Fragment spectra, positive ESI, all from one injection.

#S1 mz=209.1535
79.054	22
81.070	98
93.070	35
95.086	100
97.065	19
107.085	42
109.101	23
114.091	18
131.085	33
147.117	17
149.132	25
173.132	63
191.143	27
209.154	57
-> The ion is C13H21O2+. (p = 1.00). Retention time: 7.7 min.
Peak assignments: 79.054 = C6H7+ | 81.070 = C6H9+ | 93.070 = C7H9+ | 95.086 = C7H11+ | 97.065 = C6H9O+ | 107.085 = C8H11+ | 109.101 = C8H13+ | 131.085 = C10H11+ | 147.117 = C11H15+ | 149.132 = C11H17+ | 173.132 = C13H17+ | 191.143 = C13H19O+ | 209.154 = C13H21O2+ precursor

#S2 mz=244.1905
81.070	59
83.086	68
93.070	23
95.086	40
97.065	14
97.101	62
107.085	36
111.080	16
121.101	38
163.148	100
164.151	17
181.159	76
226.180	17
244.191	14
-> The ion is C13H26NO3+. (p = 1.00). Retention time: 7.7 min.
Peak assignments: 81.070 = C6H9+ | 83.086 = C6H11+ | 93.070 = C7H9+ | 95.086 = C7H11+ | 97.065 = C6H9O+ | 97.101 = C7H13+ | 107.085 = C8H11+ | 111.080 = C7H11O+ | 121.101 = C9H13+ | 163.148 = C12H19+ | 181.159 = C12H21O+ | 226.180 = C13H24NO2+ | 244.191 = C13H26NO3+ precursor

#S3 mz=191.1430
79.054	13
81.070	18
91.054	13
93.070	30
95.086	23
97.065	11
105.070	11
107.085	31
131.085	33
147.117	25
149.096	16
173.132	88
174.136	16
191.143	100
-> The ion is C13H19O+. (p = 1.00). Retention time: 7.8 min.
Peak assignments: 79.054 = C6H7+ | 81.070 = C6H9+ | 91.054 = C7H7+ | 93.070 = C7H9+ | 95.086 = C7H11+ | 97.065 = C6H9O+ | 105.070 = C8H9+ | 107.085 = C8H11+ | 131.085 = C10H11+ | 147.117 = C11H15+ | 149.096 = C10H13O+ | 173.132 = C13H17+ | 191.143 = C13H19O+ precursor

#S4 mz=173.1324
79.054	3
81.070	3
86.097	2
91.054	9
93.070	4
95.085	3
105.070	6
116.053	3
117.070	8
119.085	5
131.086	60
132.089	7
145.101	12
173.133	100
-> The ion is C13H17+. (p = 0.99). Retention time: 7.8 min.
Peak assignments: 79.054 = C6H7+ | 81.070 = C6H9+ | 91.054 = C7H7+ | 93.070 = C7H9+ | 95.085 = C7H11+ | 105.070 = C8H9+ | 117.070 = C9H9+ | 119.085 = C9H11+ | 131.086 = C10H11+ | 145.101 = C11H13+ | 173.133 = C13H17+ precursor

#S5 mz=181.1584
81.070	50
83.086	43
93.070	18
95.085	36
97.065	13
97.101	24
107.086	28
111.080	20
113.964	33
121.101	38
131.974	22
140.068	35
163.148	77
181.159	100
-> The ion is C12H21O+. (p = 1.00). Retention time: 7.8 min.
Peak assignments: 81.070 = C6H9+ | 83.086 = C6H11+ | 93.070 = C7H9+ | 95.085 = C7H11+ | 97.065 = C6H9O+ | 97.101 = C7H13+ | 107.086 = C8H11+ | 111.080 = C7H11O+ | 121.101 = C9H13+ | 163.148 = C12H19+ | 181.159 = C12H21O+ precursor

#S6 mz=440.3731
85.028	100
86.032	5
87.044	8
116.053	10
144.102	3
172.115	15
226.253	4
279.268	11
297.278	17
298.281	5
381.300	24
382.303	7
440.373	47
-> Level 3: CAR 19:1 | C26H49NO4 | [M+H]+. Retention time: 7.8 min.
Peak assignments: 85.028 = C4H5O2+ | 87.044 = C4H7O2+ | 279.268 = C19H35O+ | 297.278 = C19H37O2+ | 381.300 = C23H41O4+ | 440.373 = C26H50NO4+ precursor

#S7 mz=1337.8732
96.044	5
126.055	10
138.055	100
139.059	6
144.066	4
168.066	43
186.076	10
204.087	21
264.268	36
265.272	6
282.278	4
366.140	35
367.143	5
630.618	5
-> Not annotated. Retention time: 7.8 min.

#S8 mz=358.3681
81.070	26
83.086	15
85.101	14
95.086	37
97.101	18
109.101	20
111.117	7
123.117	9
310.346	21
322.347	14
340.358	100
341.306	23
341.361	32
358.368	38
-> Ion C22H48NO2+, likely [M+H]+ of C22H47NO2; structure open. (p = 0.98). Retention time: 7.9 min.
Peak assignments: 81.070 = C6H9+ | 83.086 = C6H11+ | 85.101 = C6H13+ | 95.086 = C7H11+ | 97.101 = C7H13+ | 109.101 = C8H13+ | 111.117 = C8H15+ | 123.117 = C9H15+ | 310.346 = C21H44N+ | 322.347 = C22H44N+ | 340.358 = C22H46NO+ | 358.368 = C22H48NO2+ precursor

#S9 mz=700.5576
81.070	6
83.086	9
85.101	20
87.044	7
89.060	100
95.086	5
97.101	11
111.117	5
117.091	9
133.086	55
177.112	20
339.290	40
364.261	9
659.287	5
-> Ion C36H78NO11+, likely [M+NH4]+ of C36H74O11; structure open. (p = 0.95). Retention time: 7.9 min.
Peak assignments: 81.070 = C6H9+ | 83.086 = C6H11+ | 85.101 = C6H13+ | 87.044 = C4H7O2+ | 89.060 = C4H9O2+ | 95.086 = C7H11+ | 97.101 = C7H13+ | 111.117 = C8H15+ | 117.091 = C6H13O2+ | 133.086 = C6H13O3+ | 177.112 = C8H17O4+ | 339.290 = C21H39O3+
Ranked candidates for C36H74O11 [M+NH4]+: CCCCCCCCCCCCCCCCOCCOCCOCCOCCOCCOCCOCCOCCOCCOCCO (50%) | not listed (50%)

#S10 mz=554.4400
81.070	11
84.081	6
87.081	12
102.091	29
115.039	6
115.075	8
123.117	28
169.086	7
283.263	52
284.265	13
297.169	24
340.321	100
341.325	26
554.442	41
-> The ion is C32H60NO6+. Class: Fatty Acyls. (p = 0.96). Retention time: 7.9 min.
Peak assignments: 81.070 = C6H9+ | 84.081 = C5H10N+ | 87.081 = C5H11O+ | 102.091 = C5H12NO+ | 115.039 = C5H7O3+ | 115.075 = C6H11O2+ | 123.117 = C9H15+ | 169.086 = C9H13O3+ | 283.263 = C18H35O2+ | 297.169 = C16H25O5+ | 340.321 = C21H42NO2+ | 554.442 = C32H60NO6+ precursor

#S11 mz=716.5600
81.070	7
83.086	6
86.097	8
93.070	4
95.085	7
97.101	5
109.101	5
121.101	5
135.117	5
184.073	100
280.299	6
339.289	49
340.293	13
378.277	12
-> [M+H]+ of PC O-32:2, C40H78NO7P (rule-based lipid annotation). Retention time: 7.9 min.
Peak assignments: 81.070 = C6H9+ | 83.086 = C6H11+ | 86.097 = C5H12N+ | 95.085 = C7H11+ | 97.101 = C7H13+ | 109.101 = C8H13+ | 121.101 = C9H13+ | 135.117 = C10H15+ | 184.073 = C5H15NO4P+ | 280.299 = C19H38N+ | 339.289 = C21H39O3+

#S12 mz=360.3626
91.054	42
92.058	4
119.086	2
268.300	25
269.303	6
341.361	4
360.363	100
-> Cetalkonium, CCCCCCCCCCCCCCCC[N+](C)(C)Cc1ccccc1 or a close isomer (C25H46N, [M]+). Class: Benzene and substituted derivatives. (p = 0.95). Retention time: 8.0 min.
Peak assignments: 91.054 = C7H7+ | 268.300 = C18H38N+ | 360.363 = C25H46N+ precursor
Ranked candidates for C25H46N [M]+: Cetalkonium, CCCCCCCCCCCCCCCC[N+](C)(C)Cc1ccccc1 (95%) | not listed (5%)

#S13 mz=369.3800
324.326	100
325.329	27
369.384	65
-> Unassigned. Retention time: 8.0 min.

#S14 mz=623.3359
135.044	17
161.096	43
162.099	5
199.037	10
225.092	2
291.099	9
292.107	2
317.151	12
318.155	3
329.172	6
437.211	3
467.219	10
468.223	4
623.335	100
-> No annotation. Retention time: 8.0 min.

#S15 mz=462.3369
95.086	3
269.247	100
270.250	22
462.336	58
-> The ion is C31H44NO2+. (p = 1.00). Retention time: 8.1 min.
Peak assignments: 269.247 = C17H33O2+ | 462.336 = C31H44NO2+ precursor
Ranked candidates for C31H40O2 [M+NH4]+: Menaquinone-4, CC(C)=CCCC(C)=CCCC(C)=CCCC(C)=CCC1=C(C)C(=O)c2ccccc2C1=O (14%) | not listed (86%)

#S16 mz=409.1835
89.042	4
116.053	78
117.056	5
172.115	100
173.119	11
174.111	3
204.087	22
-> Not annotated. Retention time: 8.1 min.

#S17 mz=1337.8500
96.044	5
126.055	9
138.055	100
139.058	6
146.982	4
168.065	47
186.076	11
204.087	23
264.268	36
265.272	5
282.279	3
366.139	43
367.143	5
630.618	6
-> Unassigned. Retention time: 8.1 min.

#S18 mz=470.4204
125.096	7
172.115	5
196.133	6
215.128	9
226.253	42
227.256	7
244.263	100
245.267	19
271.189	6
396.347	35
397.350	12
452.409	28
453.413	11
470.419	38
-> Ion C28H56NO4+, likely [M+H]+ of C28H55NO4; structure open. Class: Fatty Acyls. (p = 0.96). Retention time: 8.2 min.
Peak assignments: 125.096 = C8H13O+ | 196.133 = C11H18NO2+ | 215.128 = C11H19O4+ | 226.253 = C15H32N+ | 244.263 = C15H34NO+ | 271.189 = C15H27O4+ | 396.347 = C24H46NO3+ | 452.409 = C28H54NO3+ | 470.419 = C28H56NO4+ precursor

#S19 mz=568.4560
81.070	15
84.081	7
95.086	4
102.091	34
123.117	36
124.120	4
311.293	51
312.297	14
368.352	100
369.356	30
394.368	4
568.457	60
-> Ion C33H62NO6+, likely [M+H]+ of C33H61NO6; structure open. Class: Fatty Acyls. (p = 0.96). Retention time: 8.2 min.
Peak assignments: 81.070 = C6H9+ | 84.081 = C5H10N+ | 95.086 = C7H11+ | 102.091 = C5H12NO+ | 123.117 = C9H15+ | 311.293 = C20H39O2+ | 368.352 = C23H46NO2+ | 394.368 = C25H48NO2+ | 568.457 = C33H62NO6+ precursor
Ranked candidates for C33H61NO6 [M+H]+: CCCCCCCCCCCCCCCCCC(=O)OCCN1C(C)(C)CC(OC(=O)CCC(=O)O)CC1(C)C (in silico) (22%) | not listed (78%)

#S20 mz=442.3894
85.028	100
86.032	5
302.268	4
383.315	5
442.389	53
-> [M+H]+ of CAR 19:0, C26H51NO4 (rule-based lipid annotation). Retention time: 8.2 min.
Peak assignments: 85.028 = C4H5O2+ | 383.315 = C23H43O4+ | 442.389 = C26H52NO4+ precursor

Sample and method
Organisms in the study include: Homo sapiens, Propionibacterium acnes
MS platform: Q Exactive
Preparation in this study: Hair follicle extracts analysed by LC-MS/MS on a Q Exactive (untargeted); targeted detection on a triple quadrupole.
Dataset: hair follicles propimycin detection
Tags: skin, hair follicles, antibiotics, propimycin, cyclic peptide
